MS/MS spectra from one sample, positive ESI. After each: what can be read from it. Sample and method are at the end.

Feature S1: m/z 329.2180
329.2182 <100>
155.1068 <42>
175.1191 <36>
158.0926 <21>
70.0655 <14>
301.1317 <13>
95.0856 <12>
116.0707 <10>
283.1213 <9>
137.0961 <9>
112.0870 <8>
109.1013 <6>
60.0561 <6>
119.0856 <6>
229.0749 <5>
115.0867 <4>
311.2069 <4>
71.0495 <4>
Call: Ion C15H29N4O4+, likely [M+H]+ of C15H28N4O4; structure open. Likely class: Carboxylic acids and derivatives. Estimated probability 0.97. Retention time: 2.5 min.
Peaks:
329.2182: C15H29N4O4+ (precursor)
311.2069: C15H27N4O3+
175.1191: C6H15N4O2+
158.0926: C6H12N3O2+
155.1068: C9H15O2+
137.0961: C9H13O+
119.0856: C9H11+
116.0707: C5H10NO2+
115.0867: C5H11N2O+
112.0870: C5H10N3+
109.1013: C8H13+
95.0856: C7H11+
71.0495: C4H7O+
70.0655: C4H8N+

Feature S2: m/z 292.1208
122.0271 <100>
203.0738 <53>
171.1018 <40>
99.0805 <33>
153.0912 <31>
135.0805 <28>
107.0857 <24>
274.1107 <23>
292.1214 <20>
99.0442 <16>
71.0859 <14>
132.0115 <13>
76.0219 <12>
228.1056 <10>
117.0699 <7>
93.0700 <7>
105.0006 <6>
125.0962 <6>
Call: Ion C12H22NO5S+, likely [M+H]+ of C12H21NO5S; structure open. Likely class: Carboxylic acids and derivatives. Estimated probability 0.99. Retention time: 2.5 min.
Peaks:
292.1214: C12H22NO5S+ (precursor)
274.1107: C12H20NO4S+
228.1056: C11H18NO2S+
203.0738: C9H15O3S+
171.1018: C9H15O3+
153.0912: C9H13O2+
135.0805: C9H11O+
132.0115: C4H6NO2S+
122.0271: C3H8NO2S+
117.0699: C9H9+
107.0857: C8H11+
105.0006: C3H5O2S+
99.0805: C6H11O+
99.0442: C5H7O2+
93.0700: C7H9+
76.0219: C2H6NS+
71.0859: C5H11+

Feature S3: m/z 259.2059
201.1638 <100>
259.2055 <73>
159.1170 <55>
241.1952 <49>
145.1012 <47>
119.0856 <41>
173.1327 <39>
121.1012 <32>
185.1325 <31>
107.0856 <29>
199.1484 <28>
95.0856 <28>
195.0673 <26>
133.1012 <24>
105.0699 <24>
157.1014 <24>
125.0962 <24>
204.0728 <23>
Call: Ion formula C18H27O+; adduct and structure open. Estimated probability 1.00. Retention time: 3.5 min.
Peaks:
259.2055: C18H27O+ (precursor)
241.1952: C18H25+
201.1638: C15H21+
199.1484: C15H19+
185.1325: C14H17+
173.1327: C13H17+
159.1170: C12H15+
157.1014: C12H13+
145.1012: C11H13+
119.0856: C9H11+
107.0856: C8H11+
105.0699: C8H9+
95.0856: C7H11+

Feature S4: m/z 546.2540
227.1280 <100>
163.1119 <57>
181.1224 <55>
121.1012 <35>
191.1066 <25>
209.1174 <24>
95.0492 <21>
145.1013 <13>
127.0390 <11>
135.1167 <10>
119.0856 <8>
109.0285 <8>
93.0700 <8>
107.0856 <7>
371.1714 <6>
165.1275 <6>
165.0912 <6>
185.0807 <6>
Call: Ion C25H40NO12+, likely [M+NH4]+ of C25H36O12; structure open. Estimated probability 0.96. Retention time: 3.0 min.
Peaks:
371.1714: C18H27O8+
227.1280: C12H19O4+
209.1174: C12H17O3+
191.1066: C12H15O2+
185.0807: C9H13O4+
181.1224: C11H17O2+
165.1275: C11H17O+
165.0912: C10H13O2+
163.1119: C11H15O+
145.1013: C11H13+
135.1167: C10H15+
127.0390: C6H7O3+
119.0856: C9H11+
109.0285: C6H5O2+
107.0856: C8H11+
95.0492: C6H7O+
93.0700: C7H9+

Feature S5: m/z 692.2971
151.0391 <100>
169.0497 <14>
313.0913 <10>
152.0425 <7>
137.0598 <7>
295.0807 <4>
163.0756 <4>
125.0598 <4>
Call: No confident match or formula. Retention time: 3.1 min.

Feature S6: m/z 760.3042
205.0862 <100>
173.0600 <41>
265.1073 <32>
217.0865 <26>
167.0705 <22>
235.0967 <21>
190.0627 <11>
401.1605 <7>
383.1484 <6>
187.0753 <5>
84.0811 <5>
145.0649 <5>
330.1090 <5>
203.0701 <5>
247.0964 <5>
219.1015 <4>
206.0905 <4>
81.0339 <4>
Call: Ion formula C34H50NO18+; adduct and structure open. Likely class: Lignan glycosides. Estimated probability 1.00. Retention time: 2.3 min.
Peaks:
401.1605: C22H25O7+
383.1484: C22H23O6+
265.1073: C14H17O5+
247.0964: C14H15O4+
235.0967: C13H15O4+
219.1015: C13H15O3+
217.0865: C13H13O3+
205.0862: C12H13O3+
203.0701: C12H11O3+
190.0627: C11H10O3+•
187.0753: C12H11O2+
173.0600: C11H9O2+
167.0705: C9H11O3+
145.0649: C10H9O+

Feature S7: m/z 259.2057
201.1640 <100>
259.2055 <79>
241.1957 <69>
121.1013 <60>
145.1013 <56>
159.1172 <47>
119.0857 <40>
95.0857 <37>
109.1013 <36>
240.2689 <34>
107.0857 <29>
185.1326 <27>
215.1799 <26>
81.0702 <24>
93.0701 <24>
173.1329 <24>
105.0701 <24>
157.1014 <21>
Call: Ion formula C18H27O+; adduct and structure open. Estimated probability 1.00. Retention time: 4.2 min.
Peaks:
259.2055: C18H27O+ (precursor)
241.1957: C18H25+
215.1799: C16H23+
201.1640: C15H21+
185.1326: C14H17+
173.1329: C13H17+
159.1172: C12H15+
157.1014: C12H13+
145.1013: C11H13+
119.0857: C9H11+
109.1013: C8H13+
107.0857: C8H11+
105.0701: C8H9+
95.0857: C7H11+
93.0701: C7H9+
81.0702: C6H9+

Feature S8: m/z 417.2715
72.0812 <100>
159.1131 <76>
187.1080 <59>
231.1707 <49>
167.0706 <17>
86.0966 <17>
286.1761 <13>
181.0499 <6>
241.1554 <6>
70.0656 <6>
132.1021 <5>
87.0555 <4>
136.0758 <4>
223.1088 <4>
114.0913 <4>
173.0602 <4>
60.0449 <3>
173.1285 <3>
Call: Ion C19H37N4O6+, likely [M+H]+ of C19H36N4O6; structure open. Estimated probability 0.98. Retention time: 2.3 min.
Peaks:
286.1761: C13H24N3O4+
241.1554: C12H21N2O3+
231.1707: C11H23N2O3+
187.1080: C8H15N2O3+
181.0499: C9H9O4+
167.0706: C9H11O3+
159.1131: C7H15N2O2+
136.0758: C8H10NO+
132.1021: C6H14NO2+
87.0555: C3H7N2O+
86.0966: C5H12N+
72.0812: C4H10N+
70.0656: C4H8N+

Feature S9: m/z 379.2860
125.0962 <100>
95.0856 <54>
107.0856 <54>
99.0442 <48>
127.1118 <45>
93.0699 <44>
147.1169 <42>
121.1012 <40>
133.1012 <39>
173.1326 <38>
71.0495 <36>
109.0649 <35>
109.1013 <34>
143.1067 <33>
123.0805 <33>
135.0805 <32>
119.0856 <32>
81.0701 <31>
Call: Level 3: related to the [M+H]+ ion of Grindelic acid, CC1=CCC2C(C)(C)CCCC2(C)C12CCC(C)(CC(=O)O)O2, with +C3H6O (+58.0419 Da). Likely C23H38O4, observed as [M+H]+. Treat the relationship as a lead only. Retention time: 3.5 min.
Peaks:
173.1326: C13H17+
147.1169: C11H15+
143.1067: C8H15O2+
127.1118: C8H15O+
119.0856: C9H11+
109.1013: C8H13+
107.0856: C8H11+
95.0856: C7H11+
93.0699: C7H9+
81.0701: C6H9+
71.0495: C4H7O+

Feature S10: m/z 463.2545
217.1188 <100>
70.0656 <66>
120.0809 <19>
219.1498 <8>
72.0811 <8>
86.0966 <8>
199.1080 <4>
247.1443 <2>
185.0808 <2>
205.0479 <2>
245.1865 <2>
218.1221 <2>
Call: Ion formula C23H35N4O6+; adduct and structure open. Estimated probability 0.99. Retention time: 1.8 min.
Peaks:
219.1498: C13H19N2O+
217.1188: C9H17N2O4+
199.1080: C9H15N2O3+
120.0809: C8H10N+
86.0966: C5H12N+
72.0811: C4H10N+
70.0656: C4H8N+

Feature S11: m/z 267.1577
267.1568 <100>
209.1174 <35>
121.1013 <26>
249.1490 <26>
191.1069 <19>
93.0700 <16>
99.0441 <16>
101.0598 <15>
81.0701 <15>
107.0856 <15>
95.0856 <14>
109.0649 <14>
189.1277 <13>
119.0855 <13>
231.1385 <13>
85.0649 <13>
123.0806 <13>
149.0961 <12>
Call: No confident match or formula. Retention time: 3.8 min.

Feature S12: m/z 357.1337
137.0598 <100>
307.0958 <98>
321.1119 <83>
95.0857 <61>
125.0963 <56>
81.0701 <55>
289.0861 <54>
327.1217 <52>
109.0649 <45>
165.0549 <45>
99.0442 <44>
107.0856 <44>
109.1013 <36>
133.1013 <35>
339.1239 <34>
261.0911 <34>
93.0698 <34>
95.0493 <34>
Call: Ion formula C20H21O6+; adduct and structure open. Estimated probability 0.94. Retention time: 3.4 min.
Peaks:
339.1239: C20H19O5+
327.1217: C19H19O5+
321.1119: C20H17O4+
307.0958: C19H15O4+
289.0861: C19H13O3+
261.0911: C18H13O2+
165.0549: C9H9O3+
137.0598: C8H9O2+
109.1013: C8H13+
109.0649: C7H9O+
107.0856: C8H11+
99.0442: C5H7O2+
95.0857: C7H11+
95.0493: C6H7O+
93.0698: C7H9+
81.0701: C6H9+

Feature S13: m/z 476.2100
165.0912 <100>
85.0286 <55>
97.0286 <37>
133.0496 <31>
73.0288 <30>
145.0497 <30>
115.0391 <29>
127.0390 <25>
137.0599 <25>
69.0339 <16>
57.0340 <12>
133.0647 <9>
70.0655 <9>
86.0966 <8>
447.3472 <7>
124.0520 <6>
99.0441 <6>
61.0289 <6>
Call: Ion C21H34NO11+, likely [M+NH4]+ of C21H30O11; structure open. Likely class: Organooxygen compounds. Estimated probability 0.98. Retention time: 2.7 min.
Candidates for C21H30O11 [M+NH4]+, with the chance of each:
0.44 Gein, C=CCc1ccc(OC2OC(COC3OCC(O)C(O)C3O)C(O)C(O)C2O)c(OC)c1
0.56 not listed
Peaks:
165.0912: C10H13O2+
145.0497: C6H9O4+
137.0599: C8H9O2+
133.0647: C9H9O+
133.0496: C5H9O4+
127.0390: C6H7O3+
115.0391: C5H7O3+
99.0441: C5H7O2+
97.0286: C5H5O2+
85.0286: C4H5O2+
73.0288: C3H5O2+
69.0339: C4H5O+
61.0289: C2H5O2+
57.0340: C3H5O+

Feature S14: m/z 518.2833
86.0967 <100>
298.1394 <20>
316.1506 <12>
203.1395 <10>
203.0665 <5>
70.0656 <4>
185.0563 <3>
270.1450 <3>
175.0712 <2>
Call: Ion C22H40N5O9+, likely [M+H]+ of C22H39N5O9; structure open. Estimated probability 0.98. Retention time: 2.1 min.
Peaks:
316.1506: C13H22N3O6+
298.1394: C13H20N3O5+
203.1395: C9H19N2O3+
203.0665: C7H11N2O5+
86.0967: C5H12N+
70.0656: C4H8N+

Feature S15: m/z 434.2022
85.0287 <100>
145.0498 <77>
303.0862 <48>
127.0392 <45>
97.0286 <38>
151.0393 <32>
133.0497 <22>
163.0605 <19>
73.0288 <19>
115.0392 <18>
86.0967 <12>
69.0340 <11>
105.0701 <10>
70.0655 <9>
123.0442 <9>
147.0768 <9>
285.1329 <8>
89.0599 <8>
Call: Ion formula C19H32NO10+; adduct and structure open. Likely class: Organooxygen compounds. Estimated probability 1.00. Retention time: 2.1 min.
Peaks:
303.0862: C16H15O6+
285.1329: C14H21O6+
163.0605: C6H11O5+
151.0393: C8H7O3+
145.0498: C6H9O4+
133.0497: C5H9O4+
127.0392: C6H7O3+
123.0442: C7H7O2+
115.0392: C5H7O3+
105.0701: C8H9+
97.0286: C5H5O2+
89.0599: C4H9O2+
85.0287: C4H5O2+
73.0288: C3H5O2+
69.0340: C4H5O+

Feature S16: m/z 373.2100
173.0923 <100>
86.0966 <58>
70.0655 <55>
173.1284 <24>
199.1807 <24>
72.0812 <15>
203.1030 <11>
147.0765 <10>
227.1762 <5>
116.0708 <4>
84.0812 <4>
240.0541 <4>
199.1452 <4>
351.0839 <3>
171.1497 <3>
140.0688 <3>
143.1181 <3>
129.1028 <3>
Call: Ion C16H29N4O6+, likely [M+H]+ of C16H28N4O6; structure open. Estimated probability 0.97. Retention time: 1.3 min.
Candidates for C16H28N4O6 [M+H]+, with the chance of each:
0.06 CC(C)CC(NC(=O)C(N)CO)C(=O)N1CCCC1C(=O)NCC(=O)O (in silico)
0.04 CC(C)CC(N)C(=O)NC(CO)C(=O)N1CCCC1C(=O)NCC(=O)O (in silico)
0.04 CCC(C)C(NC(=O)C(N)CO)C(=O)N1CCCC1C(=O)NCC(=O)O (in silico)
0.86 not listed
Peaks:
227.1762: C12H23N2O2+
203.1030: C8H15N2O4+
199.1807: C11H23N2O+
173.1284: C8H17N2O2+
173.0923: C7H13N2O3+
147.0765: C5H11N2O3+
116.0708: C5H10NO2+
86.0966: C5H12N+
84.0812: C5H10N+
72.0812: C4H10N+
70.0655: C4H8N+

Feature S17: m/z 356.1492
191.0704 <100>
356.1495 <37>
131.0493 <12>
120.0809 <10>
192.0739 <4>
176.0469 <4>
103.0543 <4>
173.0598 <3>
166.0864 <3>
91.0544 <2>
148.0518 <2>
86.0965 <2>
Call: Ion formula C20H22NO5+; adduct and structure open. Estimated probability 1.00. Retention time: 2.8 min.
Peaks:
356.1495: C20H22NO5+ (precursor)
191.0704: C11H11O3+
131.0493: C9H7O+
120.0809: C8H10N+

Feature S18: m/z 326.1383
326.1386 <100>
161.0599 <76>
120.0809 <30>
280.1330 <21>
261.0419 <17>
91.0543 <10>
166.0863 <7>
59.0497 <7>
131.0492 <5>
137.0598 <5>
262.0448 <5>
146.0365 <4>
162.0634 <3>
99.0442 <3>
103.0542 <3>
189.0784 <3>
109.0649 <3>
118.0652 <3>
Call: Ion C19H20NO4+, likely [M+H]+ of C19H19NO4; structure open. Estimated probability 0.73. Retention time: 2.8 min.
Peaks:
326.1386: C19H20NO4+ (precursor)
280.1330: C18H18NO2+
166.0863: C9H12NO2+
161.0599: C10H9O2+
137.0598: C8H9O2+
131.0492: C9H7O+
120.0809: C8H10N+
99.0442: C5H7O2+
91.0543: C7H7+
59.0497: C3H7O+

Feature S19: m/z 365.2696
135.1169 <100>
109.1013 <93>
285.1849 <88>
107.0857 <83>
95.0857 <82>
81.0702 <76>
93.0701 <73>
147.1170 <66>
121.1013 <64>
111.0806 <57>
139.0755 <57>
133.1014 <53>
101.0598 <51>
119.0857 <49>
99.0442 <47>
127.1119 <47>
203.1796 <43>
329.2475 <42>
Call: Ion C22H37O4+, likely [M+H]+ of C22H36O4; structure open. Estimated probability 0.73. Retention time: 4.3 min.
Peaks:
329.2475: C22H33O2+
285.1849: C19H25O2+
203.1796: C15H23+
147.1170: C11H15+
139.0755: C8H11O2+
135.1169: C10H15+
127.1119: C8H15O+
119.0857: C9H11+
111.0806: C7H11O+
109.1013: C8H13+
107.0857: C8H11+
101.0598: C5H9O2+
99.0442: C5H7O2+
95.0857: C7H11+
93.0701: C7H9+
81.0702: C6H9+

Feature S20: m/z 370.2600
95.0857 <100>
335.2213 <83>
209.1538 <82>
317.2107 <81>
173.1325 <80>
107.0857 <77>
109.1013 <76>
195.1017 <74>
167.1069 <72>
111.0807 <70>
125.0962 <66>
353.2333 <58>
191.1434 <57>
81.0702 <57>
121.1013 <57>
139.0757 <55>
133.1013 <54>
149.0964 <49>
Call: Ion C20H36NO5+, likely [M+NH4]+ of C20H32O5; structure open. Estimated probability 0.97. Retention time: 4.2 min.
Peaks:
353.2333: C20H33O5+
335.2213: C20H31O4+
317.2107: C20H29O3+
209.1538: C13H21O2+
195.1017: C11H15O3+
191.1434: C13H19O+
173.1325: C13H17+
167.1069: C10H15O2+
149.0964: C10H13O+
139.0757: C8H11O2+
111.0807: C7H11O+
109.1013: C8H13+
107.0857: C8H11+
95.0857: C7H11+
81.0702: C6H9+

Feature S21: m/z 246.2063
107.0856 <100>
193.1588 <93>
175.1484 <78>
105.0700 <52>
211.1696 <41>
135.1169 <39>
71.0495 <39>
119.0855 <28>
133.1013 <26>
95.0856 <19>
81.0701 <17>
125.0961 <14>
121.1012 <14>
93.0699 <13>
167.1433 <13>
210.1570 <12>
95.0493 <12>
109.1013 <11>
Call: Ion C13H28NO3+, likely [M+NH4]+ of C13H24O3; structure open. Estimated probability 0.96. Retention time: 2.9 min.
Peaks:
211.1696: C13H23O2+
193.1588: C13H21O+
175.1484: C13H19+
167.1433: C11H19O+
135.1169: C10H15+
119.0855: C9H11+
109.1013: C8H13+
107.0856: C8H11+
105.0700: C8H9+
95.0856: C7H11+
95.0493: C6H7O+
93.0699: C7H9+
81.0701: C6H9+
71.0495: C4H7O+

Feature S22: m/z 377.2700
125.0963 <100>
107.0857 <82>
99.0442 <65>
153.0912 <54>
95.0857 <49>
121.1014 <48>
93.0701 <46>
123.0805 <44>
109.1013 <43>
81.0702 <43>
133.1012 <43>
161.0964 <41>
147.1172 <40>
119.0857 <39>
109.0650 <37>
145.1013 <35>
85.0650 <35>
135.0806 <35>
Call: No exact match. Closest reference: 5-(1,2,4a,5-tetramethyl-7-oxo-3,4,8,8a-tetrahydro-2H-naphthalen-1-yl)-3-methylpentanoic acid, CC1=CC(=O)CC2C1(C)CCC(C)C2(C)CCC(C)CC(=O)O ([M+H]+ 321.2424), shifted by +56.0262 (+C3H4O). That gives C23H36O4 ([M+H]+). Treat the relationship as a lead only. Retention time: 4.5 min.
Peaks:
161.0964: C11H13O+
153.0912: C9H13O2+
147.1172: C11H15+
145.1013: C11H13+
135.0806: C9H11O+
119.0857: C9H11+
109.1013: C8H13+
109.0650: C7H9O+
107.0857: C8H11+
99.0442: C5H7O2+
95.0857: C7H11+
93.0701: C7H9+
85.0650: C5H9O+
81.0702: C6H9+

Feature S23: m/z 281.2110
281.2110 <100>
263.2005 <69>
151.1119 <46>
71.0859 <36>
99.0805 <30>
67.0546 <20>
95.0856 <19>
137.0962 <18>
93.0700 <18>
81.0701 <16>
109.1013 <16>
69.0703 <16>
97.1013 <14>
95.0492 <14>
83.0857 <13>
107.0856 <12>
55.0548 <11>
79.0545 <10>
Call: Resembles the [M+H-2H2O]+ spectrum of FA 18:2;O3 (m/z 293.2111); the precursor differs by -C. Ion formula C17H29O3+. The formula is firmer than the structure. Retention time: 4.9 min.
Peaks:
281.2110: C17H29O3+ (precursor)
263.2005: C17H27O2+
151.1119: C10H15O+
137.0962: C9H13O+
109.1013: C8H13+
107.0856: C8H11+
97.1013: C7H13+
95.0856: C7H11+
95.0492: C6H7O+
93.0700: C7H9+
83.0857: C6H11+
81.0701: C6H9+
79.0545: C6H7+
71.0859: C5H11+
69.0703: C5H9+
67.0546: C5H7+
55.0548: C4H7+

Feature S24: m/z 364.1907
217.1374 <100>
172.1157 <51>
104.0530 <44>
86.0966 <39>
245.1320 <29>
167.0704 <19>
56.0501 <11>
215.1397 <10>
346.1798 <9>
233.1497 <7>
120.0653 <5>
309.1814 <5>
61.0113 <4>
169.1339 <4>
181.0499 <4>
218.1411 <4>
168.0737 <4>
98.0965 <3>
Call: Ion C15H30N3O5S+, likely [M+H]+ of C15H29N3O5S; structure open. Estimated probability 0.98. Retention time: 1.5 min.
Peaks:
346.1798: C15H28N3O4S+
245.1320: C11H21N2O2S+
233.1497: C10H21N2O4+
217.1374: C10H21N2OS+
215.1397: C10H19N2O3+
172.1157: C9H18NS+
169.1339: C9H17N2O+
167.0704: C9H11O3+
120.0653: C4H10NO3+
104.0530: C4H10NS+
86.0966: C5H12N+
61.0113: C2H5S+
56.0501: C3H6N+

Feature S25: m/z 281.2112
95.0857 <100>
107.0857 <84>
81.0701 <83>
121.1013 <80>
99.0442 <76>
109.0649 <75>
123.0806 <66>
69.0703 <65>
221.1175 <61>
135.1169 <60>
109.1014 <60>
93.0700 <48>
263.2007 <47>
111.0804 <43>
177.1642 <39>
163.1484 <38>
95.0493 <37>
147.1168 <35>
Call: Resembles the [M+H-H2O]+ spectrum of FA 16:1 (m/z 237.2213); the precursor differs by +CO2. That gives C17H29O3+. The scaffold is a hypothesis. Retention time: 4.2 min.
Peaks:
263.2007: C17H27O2+
177.1642: C13H21+
163.1484: C12H19+
135.1169: C10H15+
111.0804: C7H11O+
109.1014: C8H13+
107.0857: C8H11+
99.0442: C5H7O2+
95.0857: C7H11+
93.0700: C7H9+
81.0701: C6H9+
69.0703: C5H9+

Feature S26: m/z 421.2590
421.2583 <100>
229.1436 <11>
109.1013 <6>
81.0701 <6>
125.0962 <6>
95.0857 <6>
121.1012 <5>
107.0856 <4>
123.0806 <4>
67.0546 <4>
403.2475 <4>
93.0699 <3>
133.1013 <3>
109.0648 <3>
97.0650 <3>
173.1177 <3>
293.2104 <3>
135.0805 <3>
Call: Tentative composition C24H37O6+. This ion alone may not settle the call. Estimated probability 0.89. Retention time: 3.6 min.
Peaks:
421.2583: C24H37O6+ (precursor)
403.2475: C24H35O5+
293.2104: C18H29O3+
229.1436: C12H21O4+
173.1177: C9H17O3+
135.0805: C9H11O+
109.1013: C8H13+
109.0648: C7H9O+
107.0856: C8H11+
97.0650: C6H9O+
95.0857: C7H11+
93.0699: C7H9+
81.0701: C6H9+
67.0546: C5H7+

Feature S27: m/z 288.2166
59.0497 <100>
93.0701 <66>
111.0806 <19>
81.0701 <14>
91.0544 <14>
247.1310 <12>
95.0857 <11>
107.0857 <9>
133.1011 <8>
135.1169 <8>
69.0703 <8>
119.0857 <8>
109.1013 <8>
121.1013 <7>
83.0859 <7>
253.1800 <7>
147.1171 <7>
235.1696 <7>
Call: Ion formula C15H30NO4+; adduct and structure open. Estimated probability 1.00. Retention time: 4.1 min.
Peaks:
253.1800: C15H25O3+
235.1696: C15H23O2+
147.1171: C11H15+
135.1169: C10H15+
119.0857: C9H11+
111.0806: C7H11O+
109.1013: C8H13+
107.0857: C8H11+
95.0857: C7H11+
93.0701: C7H9+
91.0544: C7H7+
83.0859: C6H11+
81.0701: C6H9+
69.0703: C5H9+
59.0497: C3H7O+

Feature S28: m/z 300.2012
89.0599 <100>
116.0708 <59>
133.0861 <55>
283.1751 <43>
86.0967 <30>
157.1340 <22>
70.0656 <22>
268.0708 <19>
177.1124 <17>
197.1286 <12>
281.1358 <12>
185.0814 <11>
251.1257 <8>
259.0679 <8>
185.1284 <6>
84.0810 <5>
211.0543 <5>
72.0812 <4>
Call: Ion formula C12H30NO7+; adduct and structure open. Likely class: Organooxygen compounds. Estimated probability 1.00. Retention time: 1.6 min.
Peaks:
283.1751: C12H27O7+
89.0599: C4H9O2+

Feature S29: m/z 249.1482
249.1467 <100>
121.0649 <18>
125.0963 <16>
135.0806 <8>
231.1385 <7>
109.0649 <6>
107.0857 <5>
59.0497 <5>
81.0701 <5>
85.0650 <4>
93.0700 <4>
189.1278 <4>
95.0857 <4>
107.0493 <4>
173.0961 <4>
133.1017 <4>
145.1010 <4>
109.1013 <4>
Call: Unknown. Retention time: 4.1 min.

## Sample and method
Organism: Homo sapiens
Instrument: Q Exactive
Preparation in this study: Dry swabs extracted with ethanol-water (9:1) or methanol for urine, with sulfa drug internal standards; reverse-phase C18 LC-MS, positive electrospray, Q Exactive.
Material: vagina
Extract: ethanol-water (9:1)
Method: C18 positive ESI, Q Exactive
Clinical group: healthy
Dataset: Amerindians UrbanizationGradient
Accession: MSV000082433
